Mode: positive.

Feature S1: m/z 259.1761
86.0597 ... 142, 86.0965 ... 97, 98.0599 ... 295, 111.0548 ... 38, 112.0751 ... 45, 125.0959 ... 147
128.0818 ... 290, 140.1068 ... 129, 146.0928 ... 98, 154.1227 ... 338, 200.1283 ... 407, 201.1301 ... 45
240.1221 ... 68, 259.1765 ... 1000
Ion C11H23N4O3+, likely [M+H]+ of C11H22N4O3; structure open. Likely class: Carboxylic acids and derivatives. Retention time: 153 s.
Peaks:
  m/z 259.1765 C11H23N4O3+ (precursor)
  m/z 200.1283 C10H18NO3+ (CH5N3 lost)
  m/z 154.1227 C9H16NO+ (C2H7N3O2 lost)
  m/z 146.0928 C5H12N3O2+ (C6H11NO lost)
  m/z 140.1068 C8H14NO+ (C3H9N3O2 lost)
  m/z 128.0818 C5H10N3O+ (C6H13NO2 lost)
  m/z 125.0959 C8H13O+ (C3H10N4O2 lost)
  m/z 112.0751 C6H10NO+ (C5H13N3O2 lost)
  m/z 111.0548 C5H7N2O+ (C6H16N2O2 lost)
  m/z 98.0599 C5H8NO+ (C6H15N3O2 lost)
  m/z 86.0965 C5H12N+ (C6H11N3O3 lost)
  m/z 86.0597 C4H8NO+ (C7H15N3O2 lost)
Candidates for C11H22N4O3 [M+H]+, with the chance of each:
  CC(C)CC(NC(=O)CCCN=C(N)N)C(=O)O (in silico), p=0.20
  not listed, p=0.80

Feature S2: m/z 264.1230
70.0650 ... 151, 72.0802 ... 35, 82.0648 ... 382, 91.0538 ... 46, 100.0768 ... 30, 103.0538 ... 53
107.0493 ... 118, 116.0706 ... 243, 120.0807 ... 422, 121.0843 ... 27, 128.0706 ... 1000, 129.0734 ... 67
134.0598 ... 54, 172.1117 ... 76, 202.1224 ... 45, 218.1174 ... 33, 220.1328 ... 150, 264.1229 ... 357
Ion C14H18NO4+, likely [M+H]+ of C14H17NO4; structure open. Likely class: Carboxylic acids and derivatives. Retention time: 165 s.
Peaks:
  m/z 264.1229 C14H18NO4+ (precursor)
  m/z 220.1328 C13H18NO2+ (CO2 lost)
  m/z 202.1224 C13H16NO+ (CH2O3 lost)
  m/z 172.1117 C12H14N+ (C2H4O4 lost)
  m/z 134.0598 C8H8NO+ (C6H10O3 lost)
  m/z 128.0706 C6H10NO2+ (C8H8O2 lost)
  m/z 120.0807 C8H10N+ (C6H8O4 lost)
  m/z 116.0706 C5H10NO2+ (C9H8O2 lost)
  m/z 107.0493 C7H7O+ (C7H11NO3 lost)
  m/z 103.0538 C8H7+ (C6H11NO4 lost)
  m/z 91.0538 C7H7+ (C7H11NO4 lost)
  m/z 82.0648 C5H8N+ (C9H10O4 lost)
  m/z 70.0650 C4H8N+ (C10H10O4 lost)
Candidates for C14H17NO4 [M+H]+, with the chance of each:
  O=C(O)C(CN1CCCC1C(=O)O)c1ccccc1 (in silico), p=0.09
  O=C(O)C1CCCN1C(Cc1ccccc1)C(=O)O, p=0.04
  not listed, p=0.87

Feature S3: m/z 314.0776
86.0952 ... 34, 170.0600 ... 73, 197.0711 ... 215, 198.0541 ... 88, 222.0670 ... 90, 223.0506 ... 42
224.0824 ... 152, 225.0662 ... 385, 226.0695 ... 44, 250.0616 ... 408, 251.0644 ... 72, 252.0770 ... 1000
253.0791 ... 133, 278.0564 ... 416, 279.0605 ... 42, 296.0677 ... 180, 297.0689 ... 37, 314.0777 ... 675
Ion C15H12N3O5+, likely [M+H]+ of C15H11N3O5; structure open. Retention time: 173 s.
Peaks:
  m/z 314.0777 C15H12N3O5+ (precursor)
  m/z 296.0677 C15H10N3O4+ (H2O lost)
  m/z 278.0564 C15H8N3O3+ (2 H2O lost)
  m/z 252.0770 C14H10N3O2+ (CH2O3 lost)
  m/z 250.0616 C14H8N3O2+ (CH2O2 + H2O lost)
  m/z 225.0662 C13H9N2O2+ (C2H3NO3 lost)
  m/z 224.0824 C13H10N3O+ (C2H2O4 lost)
  m/z 223.0506 C13H7N2O2+ (C2H5NO3 lost)
  m/z 222.0670 C13H8N3O+ (C2H4O4 lost)
  m/z 198.0541 C12H8NO2+ (C3H4N2O3 lost)
  m/z 197.0711 C12H9N2O+ (C3H3NO4 lost)
  m/z 170.0600 C11H8NO+ (C4H4N2O4 lost)

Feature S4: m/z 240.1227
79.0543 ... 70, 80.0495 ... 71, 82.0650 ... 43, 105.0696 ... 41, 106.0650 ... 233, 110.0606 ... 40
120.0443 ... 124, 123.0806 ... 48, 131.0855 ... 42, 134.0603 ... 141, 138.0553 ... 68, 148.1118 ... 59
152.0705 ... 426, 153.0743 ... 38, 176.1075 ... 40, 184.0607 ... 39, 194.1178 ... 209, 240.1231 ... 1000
Ion C12H18NO4+, likely [M+H]+ of C12H17NO4; structure open. Retention time: 186 s.
Peaks:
  m/z 240.1231 C12H18NO4+ (precursor)
  m/z 194.1178 C11H16NO2+ (CH2O2 lost)
  m/z 184.0607 C8H10NO4+ (C4H8 lost)
  m/z 176.1075 C11H14NO+ (CH2O2 + H2O lost)
  m/z 152.0705 C8H10NO2+ (C4H8O2 lost)
  m/z 148.1118 C10H14N+ (C2H4O4 lost)
  m/z 138.0553 C7H8NO2+ (C5H10O2 lost)
  m/z 134.0603 C8H8NO+ (C4H10O3 lost)
  m/z 131.0855 C10H11+ (C2H7NO4 lost)
  m/z 123.0806 C8H11O+ (C4H7NO3 lost)
  m/z 120.0443 C7H6NO+ (C5H12O3 lost)
  m/z 110.0606 C6H8NO+ (C6H10O3 lost)
  m/z 106.0650 C7H8N+ (C5H10O4 lost)
  m/z 105.0696 C8H9+ (C4H9NO4 lost)
  m/z 82.0650 C5H8N+ (C7H10O4 lost)
  m/z 80.0495 C5H6N+ (C7H12O4 lost)
  m/z 79.0543 C6H7+ (C6H11NO4 lost)
Candidates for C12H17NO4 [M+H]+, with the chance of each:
  CC1=C(C(=O)O)C(C(C)C)C(C(=O)O)=C(C)N1, p=0.15
  CCCC1C(C(=O)O)=C(C)NC(C)=C1C(=O)O, p=0.10
  not listed, p=0.75

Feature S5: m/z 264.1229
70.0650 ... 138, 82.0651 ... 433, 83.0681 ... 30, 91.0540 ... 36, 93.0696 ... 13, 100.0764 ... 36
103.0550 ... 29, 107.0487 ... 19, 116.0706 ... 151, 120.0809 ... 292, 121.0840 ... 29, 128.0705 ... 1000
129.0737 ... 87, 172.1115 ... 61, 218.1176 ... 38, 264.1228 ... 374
Ion C14H18NO4+, likely [M+H]+ of C14H17NO4; structure open. Likely class: Carboxylic acids and derivatives. Retention time: 194 s.
Peaks:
  m/z 264.1228 C14H18NO4+ (precursor)
  m/z 172.1115 C12H14N+ (C2H4O4 lost)
  m/z 128.0705 C6H10NO2+ (C8H8O2 lost)
  m/z 120.0809 C8H10N+ (C6H8O4 lost)
  m/z 116.0706 C5H10NO2+ (C9H8O2 lost)
  m/z 82.0651 C5H8N+ (C9H10O4 lost)
  m/z 70.0650 C4H8N+ (C10H10O4 lost)
Candidates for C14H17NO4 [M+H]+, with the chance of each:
  O=C(O)C(CN1CCCC1C(=O)O)c1ccccc1 (in silico), p=0.09
  O=C(O)C1CCCN1C(Cc1ccccc1)C(=O)O, p=0.04
  not listed, p=0.87

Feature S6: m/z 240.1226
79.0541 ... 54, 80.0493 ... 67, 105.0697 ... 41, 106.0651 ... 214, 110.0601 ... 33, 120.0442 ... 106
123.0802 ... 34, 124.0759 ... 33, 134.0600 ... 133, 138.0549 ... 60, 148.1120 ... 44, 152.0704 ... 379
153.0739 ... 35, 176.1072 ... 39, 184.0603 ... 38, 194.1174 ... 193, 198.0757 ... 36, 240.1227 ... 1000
Ion C12H18NO4+, likely [M+H]+ of C12H17NO4; structure open. Retention time: 215 s.
Peaks:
  m/z 240.1227 C12H18NO4+ (precursor)
  m/z 198.0757 C9H12NO4+ (C3H6 lost)
  m/z 194.1174 C11H16NO2+ (CH2O2 lost)
  m/z 184.0603 C8H10NO4+ (C4H8 lost)
  m/z 176.1072 C11H14NO+ (CH2O2 + H2O lost)
  m/z 152.0704 C8H10NO2+ (C4H8O2 lost)
  m/z 148.1120 C10H14N+ (C2H4O4 lost)
  m/z 138.0549 C7H8NO2+ (C5H10O2 lost)
  m/z 134.0600 C8H8NO+ (C4H10O3 lost)
  m/z 124.0759 C7H10NO+ (C5H8O3 lost)
  m/z 123.0802 C8H11O+ (C4H7NO3 lost)
  m/z 120.0442 C7H6NO+ (C5H12O3 lost)
  m/z 110.0601 C6H8NO+ (C6H10O3 lost)
  m/z 106.0651 C7H8N+ (C5H10O4 lost)
  m/z 105.0697 C8H9+ (C4H9NO4 lost)
  m/z 80.0493 C5H6N+ (C7H12O4 lost)
  m/z 79.0541 C6H7+ (C6H11NO4 lost)
Candidates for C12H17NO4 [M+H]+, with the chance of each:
  CC1=C(C(=O)O)C(C(C)C)C(C(=O)O)=C(C)N1, p=0.15
  CCCC1C(C(=O)O)=C(C)NC(C)=C1C(=O)O, p=0.10
  not listed, p=0.75

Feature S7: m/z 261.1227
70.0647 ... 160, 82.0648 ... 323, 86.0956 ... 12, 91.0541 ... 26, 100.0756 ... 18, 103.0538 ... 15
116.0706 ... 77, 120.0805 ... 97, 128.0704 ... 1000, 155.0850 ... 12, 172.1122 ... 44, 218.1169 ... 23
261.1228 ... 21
Composition C14H17N2O3+; not identified further. Retention time: 249 s.
Peaks:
  m/z 261.1228 C14H17N2O3+ (precursor)
  m/z 172.1122 C12H14N+ (C2H3NO3 lost)
  m/z 128.0704 C6H10NO2+ (C8H7NO lost)
  m/z 120.0805 C8H10N+ (C6H7NO3 lost)
  m/z 116.0706 C5H10NO2+ (C9H7NO lost)
  m/z 82.0648 C5H8N+ (C9H9NO3 lost)
  m/z 70.0647 C4H8N+ (C10H9NO3 lost)

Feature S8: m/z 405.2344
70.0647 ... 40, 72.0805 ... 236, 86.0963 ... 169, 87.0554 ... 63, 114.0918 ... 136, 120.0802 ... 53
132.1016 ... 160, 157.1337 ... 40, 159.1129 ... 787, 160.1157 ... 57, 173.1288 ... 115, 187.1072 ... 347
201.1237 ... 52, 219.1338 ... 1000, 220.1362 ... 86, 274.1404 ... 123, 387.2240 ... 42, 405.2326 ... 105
Ion C17H33N4O7+, likely [M+H]+ of C17H32N4O7; structure open. Likely class: Polypeptides. Retention time: 277 s.
Peaks:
  m/z 405.2326 C17H33N4O7+ (precursor)
  m/z 387.2240 C17H31N4O6+ (H2O lost)
  m/z 274.1404 C11H20N3O5+ (C6H13NO2 lost)
  m/z 219.1338 C9H19N2O4+ (C8H14N2O3 lost)
  m/z 201.1237 C9H17N2O3+
  m/z 187.1072 C8H15N2O3+
  m/z 173.1288 C8H17N2O2+
  m/z 159.1129 C7H15N2O2+
  m/z 132.1016 C6H14NO2+
  m/z 120.0802 C8H10N+
  m/z 114.0918 C6H12NO+
  m/z 87.0554 C3H7N2O+
  m/z 86.0963 C5H12N+
  m/z 72.0805 C4H10N+
Candidates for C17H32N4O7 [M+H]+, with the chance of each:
  CC(C)CC(NC(=O)C(CO)NC(=O)C(NC(=O)C(N)CO)C(C)C)C(=O)O (in silico), p=0.16
  CCC(C)C(NC(=O)C(CO)NC(=O)C(NC(=O)C(N)CO)C(C)C)C(=O)O (in silico), p=0.06
  not listed, p=0.78

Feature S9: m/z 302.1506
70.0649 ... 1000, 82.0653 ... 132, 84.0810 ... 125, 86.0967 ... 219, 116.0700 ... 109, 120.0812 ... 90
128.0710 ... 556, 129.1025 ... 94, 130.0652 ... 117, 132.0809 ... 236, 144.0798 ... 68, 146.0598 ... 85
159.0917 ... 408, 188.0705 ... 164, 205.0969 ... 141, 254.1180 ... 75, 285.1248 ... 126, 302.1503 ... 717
Ion C16H20N3O3+, likely [M+H]+ of C16H19N3O3; structure open. Likely class: Carboxylic acids and derivatives. Retention time: 290 s.
Peaks:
  m/z 302.1503 C16H20N3O3+ (precursor)
  m/z 205.0969 C11H13N2O2+ (C5H7NO lost)
  m/z 188.0705 C11H10NO2+ (C5H10N2O lost)
  m/z 159.0917 C10H11N2+ (C6H9NO3 lost)
  m/z 146.0598 C9H8NO+ (C7H12N2O2 lost)
  m/z 144.0798 C10H10N+ (C6H10N2O3 lost)
  m/z 132.0809 C9H10N+ (C7H10N2O3 lost)
  m/z 130.0652 C9H8N+ (C7H12N2O3 lost)
  m/z 129.1025 C6H13N2O+ (C10H7NO2 lost)
  m/z 128.0710 C6H10NO2+ (C10H10N2O lost)
  m/z 120.0812 C8H10N+ (C8H10N2O3 lost)
  m/z 116.0700 C5H10NO2+ (C11H10N2O lost)
  m/z 86.0967 C5H12N+
  m/z 84.0810 C5H10N+
  m/z 82.0653 C5H8N+
  m/z 70.0649 C4H8N+
Candidates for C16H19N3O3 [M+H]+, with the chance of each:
  prolyltryptophan, O=C(O)C(Cc1c[nH]c2ccccc12)NC(=O)C1CCCN1, p=0.20
  not listed, p=0.80

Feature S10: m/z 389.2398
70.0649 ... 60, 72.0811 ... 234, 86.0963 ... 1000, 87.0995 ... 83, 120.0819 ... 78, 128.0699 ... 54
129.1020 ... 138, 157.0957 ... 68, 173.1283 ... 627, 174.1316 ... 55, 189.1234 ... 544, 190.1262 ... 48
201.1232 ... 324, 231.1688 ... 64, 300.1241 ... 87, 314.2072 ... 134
Ion C17H33N4O6+, likely [M+H]+ of C17H32N4O6; structure open. Likely class: Polypeptides. Retention time: 294 s.
Peaks:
  m/z 314.2072 C15H28N3O4+ (C2H5NO2 lost)
  m/z 201.1232 C9H17N2O3+ (C8H16N2O3 lost)
  m/z 189.1234 C8H17N2O3+
  m/z 173.1283 C8H17N2O2+
  m/z 129.1020 C6H13N2O+
  m/z 128.0699 C6H10NO2+
  m/z 86.0963 C5H12N+
  m/z 72.0811 C4H10N+
  m/z 70.0649 C4H8N+
Candidates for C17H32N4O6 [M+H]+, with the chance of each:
  CC(C)CC(NC(=O)C(N)CO)C(=O)NC(CC(C)C)C(=O)NCC(=O)O (in silico), p=0.12
  CCC(C)C(NC(=O)C(N)CO)C(=O)NC(CC(C)C)C(=O)NCC(=O)O (in silico), p=0.03
  not listed, p=0.85

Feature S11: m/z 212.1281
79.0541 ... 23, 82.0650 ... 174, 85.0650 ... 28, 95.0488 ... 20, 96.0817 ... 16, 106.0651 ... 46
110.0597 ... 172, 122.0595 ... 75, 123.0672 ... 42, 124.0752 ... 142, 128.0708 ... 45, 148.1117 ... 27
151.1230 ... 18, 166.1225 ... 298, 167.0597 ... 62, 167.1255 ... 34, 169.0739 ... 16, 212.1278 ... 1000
Ion C11H18NO3+, likely [M+H]+ of C11H17NO3; structure open. Retention time: 296 s.
Peaks:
  m/z 212.1278 C11H18NO3+ (precursor)
  m/z 166.1225 C10H16NO+ (CH2O2 lost)
  m/z 148.1117 C10H14N+ (CH2O2 + H2O lost)
  m/z 128.0708 C6H10NO2+ (C5H8O lost)
  m/z 124.0752 C7H10NO+ (C4H8O2 lost)
  m/z 123.0672 C7H9NO+•
  m/z 122.0595 C7H8NO+ (C4H10O2 lost)
  m/z 110.0597 C6H8NO+ (C5H10O2 lost)
  m/z 106.0651 C7H8N+ (C4H10O3 lost)
  m/z 96.0817 C6H10N+ (C5H8O3 lost)
  m/z 95.0488 C6H7O+ (C5H11NO2 lost)
  m/z 85.0650 C5H9O+ (C6H9NO2 lost)
  m/z 82.0650 C5H8N+ (C6H10O3 lost)
  m/z 79.0541 C6H7+ (C5H11NO3 lost)

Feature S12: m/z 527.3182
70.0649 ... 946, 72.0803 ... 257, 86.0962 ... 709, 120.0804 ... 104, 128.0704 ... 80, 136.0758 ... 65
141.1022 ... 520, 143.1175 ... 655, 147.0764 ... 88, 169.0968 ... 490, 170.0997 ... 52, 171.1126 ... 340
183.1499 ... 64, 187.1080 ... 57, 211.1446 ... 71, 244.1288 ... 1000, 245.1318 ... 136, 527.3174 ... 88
Ion C24H43N6O7+, likely [M+H]+ of C24H42N6O7; structure open. Likely class: Polypeptides. Retention time: 297 s.
Peaks:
  m/z 527.3174 C24H43N6O7+ (precursor)
  m/z 244.1288 C10H18N3O4+
  m/z 211.1446 C11H19N2O2+
  m/z 187.1080 C8H15N2O3+
  m/z 183.1499 C10H19N2O+
  m/z 171.1126 C8H15N2O2+
  m/z 169.0968 C8H13N2O2+
  m/z 147.0764 C5H11N2O3+
  m/z 143.1175 C7H15N2O+
  m/z 141.1022 C7H13N2O+
  m/z 136.0758 C8H10NO+
  m/z 128.0704 C6H10NO2+
  m/z 120.0804 C8H10N+
  m/z 86.0962 C5H12N+
  m/z 72.0803 C4H10N+
  m/z 70.0649 C4H8N+

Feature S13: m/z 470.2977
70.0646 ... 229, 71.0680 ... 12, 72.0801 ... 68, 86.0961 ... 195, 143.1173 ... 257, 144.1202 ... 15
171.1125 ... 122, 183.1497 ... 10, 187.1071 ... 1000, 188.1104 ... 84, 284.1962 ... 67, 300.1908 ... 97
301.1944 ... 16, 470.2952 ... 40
Ion C22H40N5O6+, likely [M+H]+ of C22H39N5O6; structure open. Likely class: Polypeptides. Retention time: 298 s.
Peaks:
  m/z 470.2952 C22H40N5O6+ (precursor)
  m/z 300.1908 C14H26N3O4+ (C8H14N2O2 lost)
  m/z 284.1962 C14H26N3O3+ (C8H14N2O3 lost)
  m/z 187.1071 C8H15N2O3+
  m/z 171.1125 C8H15N2O2+
  m/z 143.1173 C7H15N2O+
  m/z 86.0961 C5H12N+
  m/z 72.0801 C4H10N+
  m/z 70.0646 C4H8N+
Candidates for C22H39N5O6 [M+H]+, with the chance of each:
  CCC(C)C(NC(=O)CNC(=O)C(N)CC(C)C)C(=O)N1CCCC1C(=O)NC(C)C(=O)O (in silico), p=0.07
  CC(C)CC(NC(=O)CN)C(=O)NC(CC(C)C)C(=O)N1CCCC1C(=O)NC(C)C(=O)O (in silico), p=0.03
  not listed, p=0.90

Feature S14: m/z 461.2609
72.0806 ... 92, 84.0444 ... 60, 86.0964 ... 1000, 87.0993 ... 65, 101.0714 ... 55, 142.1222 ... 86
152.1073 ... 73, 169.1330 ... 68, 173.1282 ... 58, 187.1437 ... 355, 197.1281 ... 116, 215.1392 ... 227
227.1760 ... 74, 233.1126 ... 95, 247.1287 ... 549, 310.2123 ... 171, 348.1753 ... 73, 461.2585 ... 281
Ion C20H37N4O8+, likely [M+H]+ of C20H36N4O8; structure open. Likely class: Polypeptides. Retention time: 300 s.
Peaks:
  m/z 461.2585 C20H37N4O8+ (precursor)
  m/z 348.1753 C14H26N3O7+ (C6H11NO lost)
  m/z 310.2123 C16H28N3O3+ (C4H9NO5 lost)
  m/z 247.1287 C10H19N2O5+
  m/z 233.1126 C9H17N2O5+
  m/z 227.1760 C12H23N2O2+
  m/z 215.1392 C10H19N2O3+
  m/z 197.1281 C10H17N2O2+
  m/z 187.1437 C9H19N2O2+
  m/z 173.1282 C8H17N2O2+
  m/z 169.1330 C9H17N2O+
  m/z 152.1073 C9H14NO+
  m/z 142.1222 C8H16NO+
  m/z 101.0714 C4H9N2O+
  m/z 86.0964 C5H12N+
  m/z 84.0444 C4H6NO+
  m/z 72.0806 C4H10N+

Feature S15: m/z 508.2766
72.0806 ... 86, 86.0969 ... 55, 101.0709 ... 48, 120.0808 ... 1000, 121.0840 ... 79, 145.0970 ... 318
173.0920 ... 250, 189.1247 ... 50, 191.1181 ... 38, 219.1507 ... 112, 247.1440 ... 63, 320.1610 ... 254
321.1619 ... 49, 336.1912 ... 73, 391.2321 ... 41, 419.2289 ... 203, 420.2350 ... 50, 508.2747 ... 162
Ion C24H38N5O7+, likely [M+H]+ of C24H37N5O7; structure open. Likely class: Carboxylic acids and derivatives. Retention time: 305 s.
Peaks:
  m/z 508.2747 C24H38N5O7+ (precursor)
  m/z 419.2289 C21H31N4O5+ (C3H7NO2 lost)
  m/z 391.2321 C20H31N4O4+ (C4H7NO3 lost)
  m/z 336.1912 C17H26N3O4+ (C7H12N2O3 lost)
  m/z 320.1610 C16H22N3O4+ (C8H16N2O3 lost)
  m/z 247.1440 C14H19N2O2+
  m/z 173.0920 C7H13N2O3+
  m/z 145.0970 C6H13N2O2+
  m/z 120.0808 C8H10N+
  m/z 101.0709 C4H9N2O+
  m/z 86.0969 C5H12N+
  m/z 72.0806 C4H10N+
Candidates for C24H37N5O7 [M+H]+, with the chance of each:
  CC(NC(=O)C(NC(=O)C(Cc1ccccc1)NC(=O)C(C)NC(=O)C(N)C(C)O)C(C)C)C(=O)O (in silico), p=0.14
  not listed, p=0.86

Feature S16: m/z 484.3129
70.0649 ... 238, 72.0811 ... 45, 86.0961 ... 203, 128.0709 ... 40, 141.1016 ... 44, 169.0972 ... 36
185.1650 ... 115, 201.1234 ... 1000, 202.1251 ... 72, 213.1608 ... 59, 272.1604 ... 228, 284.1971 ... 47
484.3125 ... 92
Ion C23H42N5O6+, likely [M+H]+ of C23H41N5O6; structure open. Retention time: 307 s.
Peaks:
  m/z 484.3125 C23H42N5O6+ (precursor)
  m/z 284.1971 C14H26N3O3+
  m/z 272.1604 C12H22N3O4+
  m/z 201.1234 C9H17N2O3+
  m/z 185.1650 C10H21N2O+
  m/z 141.1016 C7H13N2O+
  m/z 128.0709 C6H10NO2+
  m/z 86.0961 C5H12N+
  m/z 72.0811 C4H10N+
  m/z 70.0649 C4H8N+

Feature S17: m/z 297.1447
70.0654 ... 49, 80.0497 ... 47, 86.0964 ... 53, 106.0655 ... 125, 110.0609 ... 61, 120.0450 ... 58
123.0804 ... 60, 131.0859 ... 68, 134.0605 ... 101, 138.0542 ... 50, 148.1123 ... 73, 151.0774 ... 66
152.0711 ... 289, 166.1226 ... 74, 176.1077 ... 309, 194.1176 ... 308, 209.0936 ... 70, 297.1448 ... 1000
Composition C14H21N2O5+; not identified further. Likely class: Carboxylic acids and derivatives. Retention time: 310 s.
Peaks:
  m/z 297.1448 C14H21N2O5+ (precursor)
  m/z 194.1176 C11H16NO2+ (C3H5NO3 lost)
  m/z 176.1077 C11H14NO+ (C3H7NO4 lost)
  m/z 166.1226 C10H16NO+ (C4H5NO4 lost)
  m/z 152.0711 C8H10NO2+ (C6H11NO3 lost)
  m/z 148.1123 C10H14N+ (C4H7NO5 lost)
  m/z 138.0542 C7H8NO2+ (C7H13NO3 lost)
  m/z 134.0605 C8H8NO+ (C6H13NO4 lost)
  m/z 131.0859 C10H11+ (C4H10N2O5 lost)
  m/z 123.0804 C8H11O+ (C6H10N2O4 lost)
  m/z 120.0450 C7H6NO+ (C7H15NO4 lost)
  m/z 110.0609 C6H8NO+ (C8H13NO4 lost)
  m/z 106.0655 C7H8N+ (C7H13NO5 lost)
  m/z 86.0964 C5H12N+
  m/z 80.0497 C5H6N+
  m/z 70.0654 C4H8N+

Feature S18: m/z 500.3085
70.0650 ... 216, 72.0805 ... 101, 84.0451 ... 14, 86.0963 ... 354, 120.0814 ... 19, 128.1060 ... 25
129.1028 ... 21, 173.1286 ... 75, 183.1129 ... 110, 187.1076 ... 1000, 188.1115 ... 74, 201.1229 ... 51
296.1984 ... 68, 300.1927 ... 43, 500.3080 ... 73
Ion C23H42N5O7+, likely [M+H]+ of C23H41N5O7; structure open. Likely class: Polypeptides. Retention time: 313 s.
Peaks:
  m/z 500.3080 C23H42N5O7+ (precursor)
  m/z 300.1927 C14H26N3O4+
  m/z 201.1229 C9H17N2O3+
  m/z 187.1076 C8H15N2O3+
  m/z 183.1129 C9H15N2O2+
  m/z 173.1286 C8H17N2O2+
  m/z 86.0963 C5H12N+
  m/z 72.0805 C4H10N+
  m/z 70.0650 C4H8N+

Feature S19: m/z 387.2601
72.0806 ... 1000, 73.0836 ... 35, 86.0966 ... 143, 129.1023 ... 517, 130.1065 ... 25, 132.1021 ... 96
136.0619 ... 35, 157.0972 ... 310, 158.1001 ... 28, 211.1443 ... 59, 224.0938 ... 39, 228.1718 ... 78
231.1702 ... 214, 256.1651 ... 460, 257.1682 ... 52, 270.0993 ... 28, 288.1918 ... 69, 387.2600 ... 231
Ion C18H35N4O5+, likely [M+H]+ of C18H34N4O5; structure open. Likely class: Polypeptides. Retention time: 321 s.
Peaks:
  m/z 387.2600 C18H35N4O5+ (precursor)
  m/z 288.1918 C13H26N3O4+ (C5H9NO lost)
  m/z 256.1651 C12H22N3O3+ (C6H13NO2 lost)
  m/z 231.1702 C11H23N2O3+ (C7H12N2O2 lost)
  m/z 211.1443 C11H19N2O2+ (C7H16N2O3 lost)
  m/z 157.0972 C7H13N2O2+
  m/z 132.1021 C6H14NO2+
  m/z 129.1023 C6H13N2O+
  m/z 86.0966 C5H12N+
  m/z 72.0806 C4H10N+
Candidates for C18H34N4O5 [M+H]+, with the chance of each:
  CCC(C)C(NC(=O)C(NC(=O)C(NC(=O)CN)C(C)C)C(C)C)C(=O)O (in silico), p=0.08
  CC(C)CC(NC(=O)C(NC(=O)C(NC(=O)CN)C(C)C)C(C)C)C(=O)O (in silico), p=0.03
  not listed, p=0.89

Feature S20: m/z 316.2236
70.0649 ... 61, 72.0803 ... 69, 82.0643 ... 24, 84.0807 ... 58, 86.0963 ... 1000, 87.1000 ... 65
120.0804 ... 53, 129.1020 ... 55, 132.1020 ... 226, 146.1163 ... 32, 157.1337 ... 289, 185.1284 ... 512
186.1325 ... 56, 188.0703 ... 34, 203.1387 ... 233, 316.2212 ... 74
Ion C15H30N3O4+, likely [M+H]+ of C15H29N3O4; structure open. Retention time: 335 s.
Peaks:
  m/z 316.2212 C15H30N3O4+ (precursor)
  m/z 203.1387 C9H19N2O3+ (C6H11NO lost)
  m/z 185.1284 C9H17N2O2+ (C6H13NO2 lost)
  m/z 157.1337 C8H17N2O+ (C7H13NO3 lost)
  m/z 132.1020 C6H14NO2+ (C9H16N2O2 lost)
  m/z 129.1020 C6H13N2O+ (C9H17NO3 lost)
  m/z 120.0804 C8H10N+ (C7H20N2O4 lost)
  m/z 86.0963 C5H12N+
  m/z 84.0807 C5H10N+
  m/z 72.0803 C4H10N+
  m/z 70.0649 C4H8N+
Candidates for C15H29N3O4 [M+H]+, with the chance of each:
  Leu-Ala-Leu, CC(C)CC(N)C(=O)NC(C)C(=O)NC(CC(C)C)C(=O)O, p=0.13
  not listed, p=0.87

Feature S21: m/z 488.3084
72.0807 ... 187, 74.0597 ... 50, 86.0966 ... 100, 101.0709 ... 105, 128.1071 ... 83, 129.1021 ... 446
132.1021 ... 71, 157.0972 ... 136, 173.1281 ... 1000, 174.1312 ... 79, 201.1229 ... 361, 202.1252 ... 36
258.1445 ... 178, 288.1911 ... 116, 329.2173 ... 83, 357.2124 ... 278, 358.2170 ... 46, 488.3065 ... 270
Ion C22H42N5O7+, likely [M+H]+ of C22H41N5O7; structure open. Likely class: Polypeptides. Retention time: 337 s.
Peaks:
  m/z 488.3065 C22H42N5O7+ (precursor)
  m/z 357.2124 C16H29N4O5+ (C6H13NO2 lost)
  m/z 329.2173 C15H29N4O4+ (C7H13NO3 lost)
  m/z 288.1911 C13H26N3O4+
  m/z 258.1445 C11H20N3O4+
  m/z 201.1229 C9H17N2O3+
  m/z 173.1281 C8H17N2O2+
  m/z 157.0972 C7H13N2O2+
  m/z 132.1021 C6H14NO2+
  m/z 129.1021 C6H13N2O+
  m/z 128.1071 C7H14NO+
  m/z 101.0709 C4H9N2O+
  m/z 86.0966 C5H12N+
  m/z 74.0597 C3H8NO+
  m/z 72.0807 C4H10N+

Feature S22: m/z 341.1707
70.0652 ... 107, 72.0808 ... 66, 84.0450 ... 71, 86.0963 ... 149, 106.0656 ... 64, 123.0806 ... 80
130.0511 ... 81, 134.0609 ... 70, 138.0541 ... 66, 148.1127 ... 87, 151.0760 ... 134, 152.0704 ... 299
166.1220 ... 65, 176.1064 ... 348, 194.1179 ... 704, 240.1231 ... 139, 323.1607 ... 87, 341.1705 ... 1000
Ion C16H25N2O6+, likely [M+H]+ of C16H24N2O6; structure open. Likely class: Carboxylic acids and derivatives. Retention time: 338 s.
Peaks:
  m/z 341.1705 C16H25N2O6+ (precursor)
  m/z 323.1607 C16H23N2O5+ (H2O lost)
  m/z 240.1231 C12H18NO4+ (C4H7NO2 lost)
  m/z 194.1179 C11H16NO2+ (C5H9NO4 lost)
  m/z 176.1064 C11H14NO+ (C5H11NO5 lost)
  m/z 166.1220 C10H16NO+ (C6H9NO5 lost)
  m/z 152.0704 C8H10NO2+ (C8H15NO4 lost)
  m/z 151.0760 C9H11O2+ (C7H14N2O4 lost)
  m/z 148.1127 C10H14N+ (C6H11NO6 lost)
  m/z 138.0541 C7H8NO2+
  m/z 134.0609 C8H8NO+
  m/z 123.0806 C8H11O+
  m/z 106.0656 C7H8N+
  m/z 86.0963 C5H12N+
  m/z 84.0450 C4H6NO+
  m/z 72.0808 C4H10N+
  m/z 70.0652 C4H8N+

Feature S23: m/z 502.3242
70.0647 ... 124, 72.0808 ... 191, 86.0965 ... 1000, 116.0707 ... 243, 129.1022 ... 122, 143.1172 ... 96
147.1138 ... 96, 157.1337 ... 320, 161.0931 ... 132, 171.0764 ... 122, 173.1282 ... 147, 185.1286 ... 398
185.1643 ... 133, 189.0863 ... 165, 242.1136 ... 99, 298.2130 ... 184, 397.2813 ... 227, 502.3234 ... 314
Ion C23H44N5O7+, likely [M+H]+ of C23H43N5O7; structure open. Likely class: Carboxylic acids and derivatives. Retention time: 344 s.
Peaks:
  m/z 502.3234 C23H44N5O7+ (precursor)
  m/z 397.2813 C20H37N4O4+ (C3H7NO3 lost)
  m/z 298.2130 C15H28N3O3+
  m/z 242.1136 C10H16N3O4+
  m/z 189.0863 C7H13N2O4+
  m/z 185.1643 C10H21N2O+
  m/z 185.1286 C9H17N2O2+
  m/z 173.1282 C8H17N2O2+
  m/z 171.0764 C7H11N2O3+
  m/z 157.1337 C8H17N2O+
  m/z 143.1172 C7H15N2O+
  m/z 129.1022 C6H13N2O+
  m/z 116.0707 C5H10NO2+
  m/z 86.0965 C5H12N+
  m/z 72.0808 C4H10N+
  m/z 70.0647 C4H8N+

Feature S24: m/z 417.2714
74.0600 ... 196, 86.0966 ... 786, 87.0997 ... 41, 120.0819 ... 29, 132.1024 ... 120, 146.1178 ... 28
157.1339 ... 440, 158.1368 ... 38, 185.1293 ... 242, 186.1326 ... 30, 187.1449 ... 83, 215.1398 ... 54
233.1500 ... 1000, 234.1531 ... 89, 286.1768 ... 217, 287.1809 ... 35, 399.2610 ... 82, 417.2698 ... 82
Ion C19H37N4O6+, likely [M+H]+ of C19H36N4O6; structure open. Likely class: Polypeptides. Retention time: 346 s.
Peaks:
  m/z 417.2698 C19H37N4O6+ (precursor)
  m/z 399.2610 C19H35N4O5+ (H2O lost)
  m/z 286.1768 C13H24N3O4+ (C6H13NO2 lost)
  m/z 233.1500 C10H21N2O4+ (C9H16N2O2 lost)
  m/z 215.1398 C10H19N2O3+
  m/z 187.1449 C9H19N2O2+
  m/z 185.1293 C9H17N2O2+
  m/z 157.1339 C8H17N2O+
  m/z 132.1024 C6H14NO2+
  m/z 86.0966 C5H12N+
  m/z 74.0600 C3H8NO+

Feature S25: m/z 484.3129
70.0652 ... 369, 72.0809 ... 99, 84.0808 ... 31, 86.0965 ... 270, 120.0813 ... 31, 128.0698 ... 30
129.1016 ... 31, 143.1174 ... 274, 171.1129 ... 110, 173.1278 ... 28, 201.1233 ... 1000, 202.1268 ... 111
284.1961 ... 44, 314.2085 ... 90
Ion C23H42N5O6+, likely [M+H]+ of C23H41N5O6; structure open. Retention time: 348 s.
Peaks:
  m/z 284.1961 C14H26N3O3+
  m/z 201.1233 C9H17N2O3+
  m/z 171.1129 C8H15N2O2+
  m/z 143.1174 C7H15N2O+
  m/z 86.0965 C5H12N+
  m/z 72.0809 C4H10N+
  m/z 70.0652 C4H8N+

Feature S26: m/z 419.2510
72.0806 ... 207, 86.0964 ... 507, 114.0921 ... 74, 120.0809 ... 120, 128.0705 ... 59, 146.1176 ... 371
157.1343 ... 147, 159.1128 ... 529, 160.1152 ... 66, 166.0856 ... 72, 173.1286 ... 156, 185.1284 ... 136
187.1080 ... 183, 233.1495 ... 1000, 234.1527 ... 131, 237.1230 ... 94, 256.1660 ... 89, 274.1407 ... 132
Ion C18H35N4O7+, likely [M+H]+ of C18H34N4O7; structure open. Retention time: 352 s.
Peaks:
  m/z 256.1660 C12H22N3O3+ (C6H13NO4 lost)
  m/z 233.1495 C10H21N2O4+ (C8H14N2O3 lost)
  m/z 187.1080 C8H15N2O3+
  m/z 185.1284 C9H17N2O2+
  m/z 173.1286 C8H17N2O2+
  m/z 166.0856 C9H12NO2+
  m/z 159.1128 C7H15N2O2+
  m/z 157.1343 C8H17N2O+
  m/z 146.1176 C7H16NO2+
  m/z 128.0705 C6H10NO2+
  m/z 120.0809 C8H10N+
  m/z 114.0921 C6H12NO+
  m/z 86.0964 C5H12N+
  m/z 72.0806 C4H10N+

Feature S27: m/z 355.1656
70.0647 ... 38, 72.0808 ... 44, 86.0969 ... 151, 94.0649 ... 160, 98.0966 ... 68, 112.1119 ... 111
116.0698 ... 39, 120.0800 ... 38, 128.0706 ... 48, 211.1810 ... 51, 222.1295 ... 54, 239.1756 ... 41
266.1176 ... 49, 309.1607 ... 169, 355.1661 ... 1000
Composition C20H23N2O4+; not identified further. Retention time: 357 s.
Peaks:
  m/z 355.1661 C20H23N2O4+ (precursor)
  m/z 309.1607 C19H21N2O2+ (CH2O2 lost)
  m/z 266.1176 C17H16NO2+ (C3H7NO2 lost)
  m/z 128.0706 C6H10NO2+
  m/z 120.0800 C8H10N+
  m/z 116.0698 C5H10NO2+
  m/z 112.1119 C7H14N+
  m/z 98.0966 C6H12N+
  m/z 94.0649 C6H8N+
  m/z 86.0969 C5H12N+
  m/z 72.0808 C4H10N+
  m/z 70.0647 C4H8N+

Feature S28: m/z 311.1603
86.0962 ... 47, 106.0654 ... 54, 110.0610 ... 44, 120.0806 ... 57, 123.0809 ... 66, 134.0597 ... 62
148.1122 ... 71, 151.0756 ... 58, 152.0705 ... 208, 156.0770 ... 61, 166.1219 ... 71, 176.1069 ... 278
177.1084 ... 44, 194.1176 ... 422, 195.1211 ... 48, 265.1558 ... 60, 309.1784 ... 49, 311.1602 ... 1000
Ion C15H23N2O5+, likely [M+H]+ of C15H22N2O5; structure open. Likely class: Carboxylic acids and derivatives. Retention time: 359 s.
Peaks:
  m/z 311.1602 C15H23N2O5+ (precursor)
  m/z 265.1558 C14H21N2O3+ (CH2O2 lost)
  m/z 194.1176 C11H16NO2+ (C4H7NO3 lost)
  m/z 176.1069 C11H14NO+ (C4H9NO4 lost)
  m/z 166.1219 C10H16NO+ (C5H7NO4 lost)
  m/z 152.0705 C8H10NO2+ (C7H13NO3 lost)
  m/z 151.0756 C9H11O2+ (C6H12N2O3 lost)
  m/z 148.1122 C10H14N+ (C5H9NO5 lost)
  m/z 134.0597 C8H8NO+ (C7H15NO4 lost)
  m/z 123.0809 C8H11O+ (C7H12N2O4 lost)
  m/z 120.0806 C8H10N+ (C7H13NO5 lost)
  m/z 110.0610 C6H8NO+
  m/z 106.0654 C7H8N+
  m/z 86.0962 C5H12N+

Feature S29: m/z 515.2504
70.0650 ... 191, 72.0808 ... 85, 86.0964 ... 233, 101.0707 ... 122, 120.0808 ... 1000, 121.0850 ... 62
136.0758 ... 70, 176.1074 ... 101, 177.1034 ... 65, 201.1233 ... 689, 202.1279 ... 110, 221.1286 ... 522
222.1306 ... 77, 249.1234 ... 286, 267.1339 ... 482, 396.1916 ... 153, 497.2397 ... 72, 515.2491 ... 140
Ion C26H35N4O7+, likely [M+H]+ of C26H34N4O7; structure open. Likely class: Polypeptides. Retention time: 360 s.
Peaks:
  m/z 515.2491 C26H35N4O7+ (precursor)
  m/z 497.2397 C26H33N4O6+ (H2O lost)
  m/z 396.1916 C22H26N3O4+ (C4H9NO3 lost)
  m/z 267.1339 C13H19N2O4+
  m/z 249.1234 C13H17N2O3+
  m/z 221.1286 C12H17N2O2+
  m/z 201.1233 C9H17N2O3+
  m/z 176.1074 C11H14NO+
  m/z 136.0758 C8H10NO+
  m/z 120.0808 C8H10N+
  m/z 101.0707 C4H9N2O+
  m/z 86.0964 C5H12N+
  m/z 72.0808 C4H10N+
  m/z 70.0650 C4H8N+
Candidates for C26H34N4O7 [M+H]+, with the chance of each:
  CC(O)C(N)C(=O)NC(Cc1ccccc1)C(=O)NC(Cc1ccccc1)C(=O)NC(C(=O)O)C(C)O (in silico), p=0.07
  CC(O)C(NC(=O)C(Cc1ccccc1)NC(=O)C(NC(=O)C(N)Cc1ccccc1)C(C)O)C(=O)O (in silico), p=0.06
  CC(O)C(N)C(=O)NC(Cc1ccccc1)C(=O)NC(C(=O)NC(Cc1ccccc1)C(=O)O)C(C)O (in silico), p=0.04
  not listed, p=0.83

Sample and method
Source: Pseudoalteromonas
MS platform: impact II
Study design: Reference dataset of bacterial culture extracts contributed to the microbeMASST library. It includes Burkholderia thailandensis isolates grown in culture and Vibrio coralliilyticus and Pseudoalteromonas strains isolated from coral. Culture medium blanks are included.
Sample: material: bacterial culture from coral isolate; extract: fresh (wet) material
Tags: microbeMAAST, Burkholderia, Virbrio
